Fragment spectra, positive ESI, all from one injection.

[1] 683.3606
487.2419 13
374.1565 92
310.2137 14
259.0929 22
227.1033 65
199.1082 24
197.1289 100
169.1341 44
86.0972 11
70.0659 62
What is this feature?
Likely formula C31H50N6O11 ([M+H]+, ion C31H51N6O11+). Class: Polypeptides. Retention time: 7.3 min.
Fragment ions: 487.2419 C21H35N4O9+ | 310.2137 C16H28N3O3+ | 259.0929 C10H15N2O6+ | 227.1033 C10H15N2O4+ | 199.1082 C9H15N2O3+ | 197.1289 C10H17N2O2+ | 169.1341 C9H17N2O+ | 86.0972 C5H12N+ | 70.0659 C4H8N+

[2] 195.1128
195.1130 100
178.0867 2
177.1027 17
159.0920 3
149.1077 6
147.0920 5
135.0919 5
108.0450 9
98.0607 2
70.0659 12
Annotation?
The ion is C10H15N2O2+. Retention time: 7.4 min.
Fragment ions: 195.1130 precursor | 178.0867 C10H12NO2+ (loss of NH3) | 177.1027 C10H13N2O+ (loss of H2O) | 159.0920 C10H11N2+ (loss of 2 H2O) | 149.1077 C9H13N2+ (loss of CH2O2) | 147.0920 C9H11N2+ (loss of CH4O2) | 135.0919 C8H11N2+ (loss of C2H4O2) | 108.0450 C6H6NO+ (loss of C4H9NO) | 98.0607 C5H8NO+ (loss of C5H7NO) | 70.0659 C4H8N+

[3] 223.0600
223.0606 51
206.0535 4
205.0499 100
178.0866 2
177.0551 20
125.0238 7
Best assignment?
Likely formula C11H10O5 ([M+H]+, ion C11H11O5+). Retention time: 7.4 min.
Fragment ions: 223.0606 precursor | 205.0499 C11H9O4+ (loss of H2O) | 177.0551 C10H9O3+ (loss of CH2O2) | 125.0238 C6H5O3+ (loss of C5H6O2)

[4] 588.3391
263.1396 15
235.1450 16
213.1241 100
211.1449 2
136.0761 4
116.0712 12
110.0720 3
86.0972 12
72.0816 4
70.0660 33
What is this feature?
The ion is C30H46N5O7+. Class: Polypeptides. Retention time: 7.3 min.
Fragment ions: 263.1396 C14H19N2O3+ | 235.1450 C13H19N2O2+ | 213.1241 C10H17N2O3+ | 136.0761 C8H10NO+ | 116.0712 C5H10NO2+ | 86.0972 C5H12N+ | 72.0816 C4H10N+ | 70.0660 C4H8N+

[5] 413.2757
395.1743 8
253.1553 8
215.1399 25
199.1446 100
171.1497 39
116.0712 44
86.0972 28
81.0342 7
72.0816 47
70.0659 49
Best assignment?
Likely formula C20H36N4O5 ([M+H]+, ion C20H37N4O5+). Retention time: 7.4 min.
Fragment ions: 253.1553 C13H21N2O3+ | 215.1399 C10H19N2O3+ | 199.1446 C10H19N2O2+ | 171.1497 C9H19N2O+ | 116.0712 C5H10NO2+ | 86.0972 C5H12N+ | 81.0342 C5H5O+ | 72.0816 C4H10N+ | 70.0659 C4H8N+

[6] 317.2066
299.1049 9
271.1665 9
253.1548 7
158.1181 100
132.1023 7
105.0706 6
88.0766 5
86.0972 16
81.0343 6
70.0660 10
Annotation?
Likely formula C15H28N2O5 ([M+H]+, ion C15H29N2O5+). Class: Carboxylic acids and derivatives. Retention time: 7.4 min.
Fragment ions: 271.1665 C13H23N2O4+ (loss of C2H6O) | 253.1548 C13H21N2O3+ (loss of C2H8O2) | 158.1181 C8H16NO2+ | 132.1023 C6H14NO2+ | 105.0706 C8H9+ | 88.0766 C4H10NO+ | 86.0972 C5H12N+ | 81.0343 C5H5O+ | 70.0660 C4H8N+

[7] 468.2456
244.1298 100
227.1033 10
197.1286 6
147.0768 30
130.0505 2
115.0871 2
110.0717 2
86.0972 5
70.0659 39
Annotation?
The ion is C21H34N5O7+. Class: Polypeptides. Retention time: 7.3 min.
Fragment ions: 244.1298 C10H18N3O4+ | 227.1033 C10H15N2O4+ | 197.1286 C10H17N2O2+ | 147.0768 C5H11N2O3+ | 86.0972 C5H12N+ | 70.0659 C4H8N+

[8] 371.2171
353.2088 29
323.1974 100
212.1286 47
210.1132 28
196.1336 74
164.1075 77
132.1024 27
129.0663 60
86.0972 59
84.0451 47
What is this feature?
Likely formula C18H30N2O6 ([M+H]+, ion C18H31N2O6+). Retention time: 7.3 min.
Fragment ions: 353.2088 C18H29N2O5+ (loss of H2O) | 323.1974 C17H27N2O4+ (loss of CH4O2) | 212.1286 C11H18NO3+ | 210.1132 C11H16NO3+ | 196.1336 C11H18NO2+ | 164.1075 C10H14NO+ | 132.1024 C6H14NO2+ | 129.0663 C5H9N2O2+ | 86.0972 C5H12N+ | 84.0451 C4H6NO+

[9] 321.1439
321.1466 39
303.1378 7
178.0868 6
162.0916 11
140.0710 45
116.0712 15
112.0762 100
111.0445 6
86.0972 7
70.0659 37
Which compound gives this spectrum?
Likely formula C16H20N2O5 ([M+H]+, ion C16H21N2O5+). Class: Carboxylic acids and derivatives. Retention time: 7.4 min.
Candidates for C16H20N2O5 [M+H]+, with the chance of each: CC(=O)N1CCCC1C(=O)NC(Cc1ccc(O)cc1)C(=O)O (in silico) (0.08) | CC(=O)NC(Cc1ccc(O)cc1)C(=O)N1CCCC1C(=O)O (in silico) (0.07) | not listed (0.85)
Fragment ions: 321.1466 precursor | 178.0868 C10H12NO2+ | 162.0916 C10H12NO+ | 140.0710 C7H10NO2+ | 116.0712 C5H10NO2+ | 112.0762 C6H10NO+ | 111.0445 C6H7O2+ | 86.0972 C5H12N+ | 70.0659 C4H8N+

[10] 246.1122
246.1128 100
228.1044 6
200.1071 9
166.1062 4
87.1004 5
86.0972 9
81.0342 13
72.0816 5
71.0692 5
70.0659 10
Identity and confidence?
The ion is C14H16NO3+. Retention time: 7.4 min.
Fragment ions: 246.1128 precursor | 200.1071 C13H14NO+ (loss of CH2O2) | 81.0342 C5H5O+ | 72.0816 C4H10N+ | 70.0659 C4H8N+

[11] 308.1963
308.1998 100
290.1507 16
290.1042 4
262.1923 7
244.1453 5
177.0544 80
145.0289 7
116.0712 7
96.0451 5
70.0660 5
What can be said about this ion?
Ion formula probably C16H26N3O3+. Retention time: 7.4 min.
Fragment ions: 308.1998 precursor | 262.1923 C15H24N3O+ (loss of CH2O2) | 244.1453 C14H18N3O+ (loss of C2H8O2) | 145.0289 C9H5O2+ | 116.0712 C5H10NO2+ | 96.0451 C5H6NO+ | 70.0660 C4H8N+

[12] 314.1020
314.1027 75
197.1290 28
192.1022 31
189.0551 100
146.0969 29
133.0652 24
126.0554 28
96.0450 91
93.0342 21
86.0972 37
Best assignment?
Ion formula probably C17H16NO5+. Retention time: 7.4 min.
Fragment ions: 314.1027 precursor | 189.0551 C11H9O3+ | 146.0969 C10H12N+ | 133.0652 C9H9O+ | 126.0554 C6H8NO2+ | 96.0450 C5H6NO+ | 93.0342 C6H5O+

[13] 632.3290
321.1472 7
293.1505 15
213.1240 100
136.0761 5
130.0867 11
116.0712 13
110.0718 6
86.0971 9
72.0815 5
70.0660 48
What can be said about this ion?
The ion is C31H46N5O9+. Retention time: 7.4 min.
Fragment ions: 293.1505 C15H21N2O4+ | 213.1240 C10H17N2O3+ | 136.0761 C8H10NO+ | 130.0867 C6H12NO2+ | 116.0712 C5H10NO2+ | 110.0718 C5H8N3+ | 86.0971 C5H12N+ | 72.0815 C4H10N+ | 70.0660 C4H8N+

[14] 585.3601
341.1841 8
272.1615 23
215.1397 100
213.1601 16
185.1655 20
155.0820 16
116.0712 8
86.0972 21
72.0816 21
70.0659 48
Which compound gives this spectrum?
Likely formula C27H48N6O8 ([M+H]+, ion C27H49N6O8+). Class: Polypeptides. Retention time: 7.4 min.
Fragment ions: 341.1841 C15H25N4O5+ | 272.1615 C12H22N3O4+ | 215.1397 C10H19N2O3+ | 213.1601 C11H21N2O2+ | 185.1655 C10H21N2O+ | 155.0820 C7H11N2O2+ | 116.0712 C5H10NO2+ | 86.0972 C5H12N+ | 72.0816 C4H10N+ | 70.0659 C4H8N+

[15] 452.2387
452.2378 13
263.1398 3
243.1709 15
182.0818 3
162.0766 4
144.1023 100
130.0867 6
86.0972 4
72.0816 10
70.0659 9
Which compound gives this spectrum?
Likely formula C22H33N3O7 ([M+H]+, ion C22H34N3O7+). Class: Carboxylic acids and derivatives. Retention time: 7.4 min.
Fragment ions: 452.2378 precursor | 243.1709 C12H23N2O3+ | 144.1023 C7H14NO2+ | 130.0867 C6H12NO2+ | 72.0816 C4H10N+ | 70.0659 C4H8N+

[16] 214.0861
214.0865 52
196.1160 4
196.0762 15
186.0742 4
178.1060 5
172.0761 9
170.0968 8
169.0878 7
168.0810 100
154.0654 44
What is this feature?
The ion is C13H12NO2+. Retention time: 7.4 min.
Fragment ions: 214.0865 precursor | 196.0762 C13H10NO+ (loss of H2O) | 172.0761 C11H10NO+ (loss of C2H2O) | 170.0968 C12H12N+ (loss of CO2) | 168.0810 C12H10N+ (loss of CH2O2) | 154.0654 C11H8N+ (loss of C2H4O2)

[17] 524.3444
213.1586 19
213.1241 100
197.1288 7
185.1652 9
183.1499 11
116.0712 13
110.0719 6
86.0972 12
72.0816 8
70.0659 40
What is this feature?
Likely formula C26H45N5O6 ([M+H]+, ion C26H46N5O6+). Class: Polypeptides. Retention time: 7.4 min.
Fragment ions: 213.1241 C10H17N2O3+ | 197.1288 C10H17N2O2+ | 185.1652 C10H21N2O+ | 183.1499 C10H19N2O+ | 116.0712 C5H10NO2+ | 110.0719 C5H8N3+ | 86.0972 C5H12N+ | 72.0816 C4H10N+ | 70.0659 C4H8N+

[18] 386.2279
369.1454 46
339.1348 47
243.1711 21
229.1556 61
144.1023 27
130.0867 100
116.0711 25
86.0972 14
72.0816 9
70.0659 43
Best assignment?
Likely formula C18H31N3O6 ([M+H]+, ion C18H32N3O6+). Class: Carboxylic acids and derivatives. Retention time: 7.3 min.
Fragment ions: 243.1711 C12H23N2O3+ | 229.1556 C11H21N2O3+ | 144.1023 C7H14NO2+ | 130.0867 C6H12NO2+ | 116.0711 C5H10NO2+ | 86.0972 C5H12N+ | 72.0816 C4H10N+ | 70.0659 C4H8N+

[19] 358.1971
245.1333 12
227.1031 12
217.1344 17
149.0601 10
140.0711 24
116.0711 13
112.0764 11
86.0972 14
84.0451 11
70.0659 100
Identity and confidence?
Likely formula C16H27N3O6 ([M+H]+, ion C16H28N3O6+). Retention time: 7.4 min.
Fragment ions: 227.1031 C10H15N2O4+ | 217.1344 C13H17N2O+ | 149.0601 C9H9O2+ | 140.0711 C7H10NO2+ | 116.0711 C5H10NO2+ | 112.0764 C6H10NO+ | 86.0972 C5H12N+ | 84.0451 C4H6NO+ | 70.0659 C4H8N+

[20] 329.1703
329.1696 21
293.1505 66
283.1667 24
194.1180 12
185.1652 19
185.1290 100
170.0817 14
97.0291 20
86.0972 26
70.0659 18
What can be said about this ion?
The ion is C15H25N2O6+. Retention time: 7.4 min.
Fragment ions: 329.1696 precursor | 293.1505 C15H21N2O4+ (loss of 2 H2O) | 283.1667 C14H23N2O4+ (loss of CH2O2) | 194.1180 C11H16NO2+ | 185.1652 C10H21N2O+ | 185.1290 C9H17N2O2+ | 170.0817 C8H12NO3+ | 97.0291 C5H5O2+ | 86.0972 C5H12N+ | 70.0659 C4H8N+

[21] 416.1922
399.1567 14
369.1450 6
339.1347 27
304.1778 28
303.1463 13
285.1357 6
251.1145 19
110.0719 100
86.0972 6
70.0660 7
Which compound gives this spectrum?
Likely formula C20H25N5O5 ([M+H]+, ion C20H26N5O5+). Retention time: 7.3 min.
Fragment ions: 339.1347 C19H19N2O4+ (loss of CH7N3O) | 304.1778 C15H22N5O2+ | 303.1463 C15H19N4O3+ | 285.1357 C15H17N4O2+ | 251.1145 C11H15N4O3+ | 110.0719 C5H8N3+ | 86.0972 C5H12N+ | 70.0660 C4H8N+

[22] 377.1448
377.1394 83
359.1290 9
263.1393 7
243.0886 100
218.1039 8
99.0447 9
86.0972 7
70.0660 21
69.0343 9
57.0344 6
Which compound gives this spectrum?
[M+H]+ of C17H20N4O6. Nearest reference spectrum Riboflavin, c12nc3cc(C)c(C)cc3n(CC(O)C(O)C(O)CO)c-1nc(=O)[nH]c2=O; the fit is partial, so an isomer is as likely. Retention time: 7.3 min.
Fragment ions: 243.0886 C12H11N4O2+ | 99.0447 C5H7O2+ | 69.0343 C4H5O+ | 57.0344 C3H5O+

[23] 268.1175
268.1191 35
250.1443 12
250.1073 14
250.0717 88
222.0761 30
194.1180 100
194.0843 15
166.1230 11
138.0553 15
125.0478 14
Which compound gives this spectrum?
Likely formula C13H17NO5 ([M+H]+, ion C13H18NO5+). Class: Carboxylic acids and derivatives. Retention time: 7.4 min.
Fragment ions: 268.1191 precursor | 222.0761 C11H12NO4+ (loss of C2H6O) | 194.1180 C11H16NO2+ (loss of C2H2O3) | 166.1230 C10H16NO+ | 138.0553 C7H8NO2+ | 125.0478 C6H7NO2+•

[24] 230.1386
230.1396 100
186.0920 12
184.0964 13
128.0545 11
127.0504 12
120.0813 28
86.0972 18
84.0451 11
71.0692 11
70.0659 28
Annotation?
The ion is C11H20NO4+. Retention time: 7.3 min.
Fragment ions: 230.1396 precursor | 120.0813 C8H10N+ | 86.0972 C5H12N+ | 84.0451 C4H6NO+ | 70.0659 C4H8N+

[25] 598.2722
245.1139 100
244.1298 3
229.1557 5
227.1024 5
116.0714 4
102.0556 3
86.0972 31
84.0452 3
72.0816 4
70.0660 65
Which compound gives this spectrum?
The ion is C26H40N5O11+. Class: Polypeptides. Retention time: 7.4 min.
Fragment ions: 245.1139 C10H17N2O5+ | 229.1557 C11H21N2O3+ | 86.0972 C5H12N+ | 70.0660 C4H8N+

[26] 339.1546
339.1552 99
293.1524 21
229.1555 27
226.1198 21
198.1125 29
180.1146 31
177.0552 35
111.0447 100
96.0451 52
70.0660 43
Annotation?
The ion is C16H23N2O6+. Another ion of the same compound would help confirm this. Retention time: 7.3 min.
Fragment ions: 339.1552 precursor | 198.1125 C10H16NO3+ | 180.1146 C11H16O2+• | 177.0552 C10H9O3+ | 111.0447 C6H7O2+ | 96.0451 C5H6NO+ | 70.0660 C4H8N+

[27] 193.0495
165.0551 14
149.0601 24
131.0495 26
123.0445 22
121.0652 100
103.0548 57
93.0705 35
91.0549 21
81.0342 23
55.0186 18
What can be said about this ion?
Level 3: related to the [M+H-H2O]+ ion of Genipin, COC(=O)C1=COC(O)C2C(CO)=CCC12, with -CH4 (-16.0313 Da). That gives C10H9O4+. The link is tentative. Retention time: 7.4 min.
Fragment ions: 165.0551 C9H9O3+ (loss of CO) | 149.0601 C9H9O2+ (loss of CO2) | 131.0495 C9H7O+ (loss of CH2O3) | 121.0652 C8H9O+ (loss of C2O3) | 103.0548 C8H7+ (loss of C2H2O4) | 93.0705 C7H9+ (loss of C3O4) | 91.0549 C7H7+ | 81.0342 C5H5O+ | 55.0186 C3H3O+

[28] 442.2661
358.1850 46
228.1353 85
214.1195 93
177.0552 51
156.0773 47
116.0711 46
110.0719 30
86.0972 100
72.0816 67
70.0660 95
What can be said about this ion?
Likely formula C20H35N5O6 ([M+H]+, ion C20H36N5O6+). Retention time: 7.4 min.
Fragment ions: 228.1353 C10H18N3O3+ | 214.1195 C9H16N3O3+ | 177.0552 C10H9O3+ | 156.0773 C6H10N3O2+ | 116.0711 C5H10NO2+ | 110.0719 C5H8N3+ | 86.0972 C5H12N+ | 72.0816 C4H10N+ | 70.0660 C4H8N+

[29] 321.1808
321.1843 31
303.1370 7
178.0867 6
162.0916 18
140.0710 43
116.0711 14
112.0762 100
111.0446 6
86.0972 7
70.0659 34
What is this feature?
Ion formula probably C17H25N2O4+. Retention time: 7.4 min.
Fragment ions: 321.1843 precursor | 178.0867 C10H12NO2+ | 162.0916 C10H12NO+ | 140.0710 C7H10NO2+ | 116.0711 C5H10NO2+ | 112.0762 C6H10NO+ | 111.0446 C6H7O2+ | 86.0972 C5H12N+ | 70.0659 C4H8N+

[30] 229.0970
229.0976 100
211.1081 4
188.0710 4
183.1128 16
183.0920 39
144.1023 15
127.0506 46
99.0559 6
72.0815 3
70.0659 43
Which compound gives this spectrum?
Ion formula probably C13H13N2O2+. Retention time: 7.3 min.
Fragment ions: 229.0976 precursor | 188.0710 C11H10NO2+ (loss of C2H3N) | 183.0920 C12H11N2+ (loss of CH2O2) | 127.0506 C5H7N2O2+ | 99.0559 C4H7N2O+ | 70.0659 C4H8N+

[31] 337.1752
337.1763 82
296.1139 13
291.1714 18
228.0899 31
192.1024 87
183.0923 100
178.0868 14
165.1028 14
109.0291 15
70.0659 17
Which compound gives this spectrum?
The ion is C17H25N2O5+. Retention time: 7.4 min.
Fragment ions: 337.1763 precursor | 291.1714 C16H23N2O3+ (loss of CH2O2) | 192.1024 C11H14NO2+ | 183.0923 C12H11N2+ | 178.0868 C10H12NO2+ | 165.1028 C9H13N2O+ | 109.0291 C6H5O2+ | 70.0659 C4H8N+

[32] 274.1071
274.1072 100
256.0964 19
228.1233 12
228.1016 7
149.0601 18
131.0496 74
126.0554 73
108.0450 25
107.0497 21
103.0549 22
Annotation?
The ion is C15H16NO4+. Retention time: 7.4 min.
Fragment ions: 274.1072 precursor | 149.0601 C9H9O2+ | 131.0496 C9H7O+ | 126.0554 C6H8NO2+ | 108.0450 C6H6NO+ | 107.0497 C7H7O+ | 103.0549 C8H7+

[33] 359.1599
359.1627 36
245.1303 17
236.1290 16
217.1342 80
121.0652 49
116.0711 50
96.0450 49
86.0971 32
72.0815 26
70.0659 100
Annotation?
Formula only (level 4): C19H22N2O5, [M+H]+. Retention time: 7.4 min.
Fragment ions: 359.1627 precursor | 245.1303 C14H17N2O2+ | 236.1290 C13H18NO3+ | 217.1342 C13H17N2O+ | 121.0652 C8H9O+ | 116.0711 C5H10NO2+ | 96.0450 C5H6NO+ | 86.0971 C5H12N+ | 72.0815 C4H10N+ | 70.0659 C4H8N+

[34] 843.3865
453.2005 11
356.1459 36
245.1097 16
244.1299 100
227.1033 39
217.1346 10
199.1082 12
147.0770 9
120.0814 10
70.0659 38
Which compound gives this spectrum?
Likely formula C39H54N8O13 ([M+H]+, ion C39H55N8O13+). Retention time: 7.4 min.
Fragment ions: 245.1097 C5H17N4O7+ | 244.1299 C10H18N3O4+ | 227.1033 C10H15N2O4+ | 217.1346 C13H17N2O+ | 199.1082 C9H15N2O3+ | 147.0770 C5H11N2O3+ | 120.0814 C8H10N+ | 70.0659 C4H8N+

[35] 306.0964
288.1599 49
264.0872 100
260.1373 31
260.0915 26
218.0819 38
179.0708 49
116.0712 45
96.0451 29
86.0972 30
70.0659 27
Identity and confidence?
The ion is C15H16NO6+. Retention time: 7.4 min.
Fragment ions: 264.0872 C13H14NO5+ (loss of C2H2O) | 218.0819 C12H12NO3+ (loss of C3H4O3) | 179.0708 C10H11O3+ | 116.0712 C5H10NO2+ | 96.0451 C5H6NO+ | 70.0659 C4H8N+

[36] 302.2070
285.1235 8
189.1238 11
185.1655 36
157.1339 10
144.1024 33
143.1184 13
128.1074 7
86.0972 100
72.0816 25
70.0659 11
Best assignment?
Likely formula C14H27N3O4 ([M+H]+, ion C14H28N3O4+). Retention time: 7.4 min.
Candidates for C14H27N3O4 [M+H]+, with the chance of each: Leu-Ala-Val, CC(C)CC(N)C(=O)NC(C)C(=O)NC(C(=O)O)C(C)C (0.15) | Ile-Ala-Val, CCC(C)C(N)C(=O)NC(C)C(=O)NC(C(=O)O)C(C)C (0.03) | not listed (0.82)
Fragment ions: 189.1238 C8H17N2O3+ | 185.1655 C10H21N2O+ | 157.1339 C8H17N2O+ | 144.1024 C7H14NO2+ | 143.1184 C7H15N2O+ | 128.1074 C7H14NO+ | 86.0972 C5H12N+ | 72.0816 C4H10N+ | 70.0659 C4H8N+

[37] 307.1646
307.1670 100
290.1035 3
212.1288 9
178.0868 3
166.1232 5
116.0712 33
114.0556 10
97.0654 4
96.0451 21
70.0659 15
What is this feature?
The ion is C16H23N2O4+. Class: Carboxylic acids and derivatives. Retention time: 7.3 min.
Fragment ions: 307.1670 precursor | 212.1288 C11H18NO3+ (loss of C5H5NO) | 178.0868 C10H12NO2+ | 166.1232 C10H16NO+ | 116.0712 C5H10NO2+ | 114.0556 C5H8NO2+ | 97.0654 C6H9O+ | 96.0451 C5H6NO+ | 70.0659 C4H8N+

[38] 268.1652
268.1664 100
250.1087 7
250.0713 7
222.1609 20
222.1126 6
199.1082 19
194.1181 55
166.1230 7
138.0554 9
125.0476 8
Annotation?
The ion is C13H22N3O3+. Retention time: 7.4 min.
Fragment ions: 268.1664 precursor | 222.1609 C12H20N3O+ (loss of CH2O2) | 222.1126 C12H16NO3+ (loss of CH6N2) | 199.1082 C9H15N2O3+ (loss of C4H7N) | 194.1181 C11H16NO2+ (loss of C2H6N2O) | 166.1230 C10H16NO+ | 138.0554 C7H8NO2+ | 125.0476 C6H7NO2+•

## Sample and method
Source given for the study: cereal vinegar sediment (food)
MS platform: Q Exactive HF-X
Preparation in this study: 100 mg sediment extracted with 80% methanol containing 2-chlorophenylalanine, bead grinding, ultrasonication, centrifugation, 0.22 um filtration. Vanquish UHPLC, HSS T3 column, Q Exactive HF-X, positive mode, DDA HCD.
This injection: extract: 80% methanol; method: positive mode, HSS T3, Q Exactive HF-X; material: cereal vinegar sediment
Dataset: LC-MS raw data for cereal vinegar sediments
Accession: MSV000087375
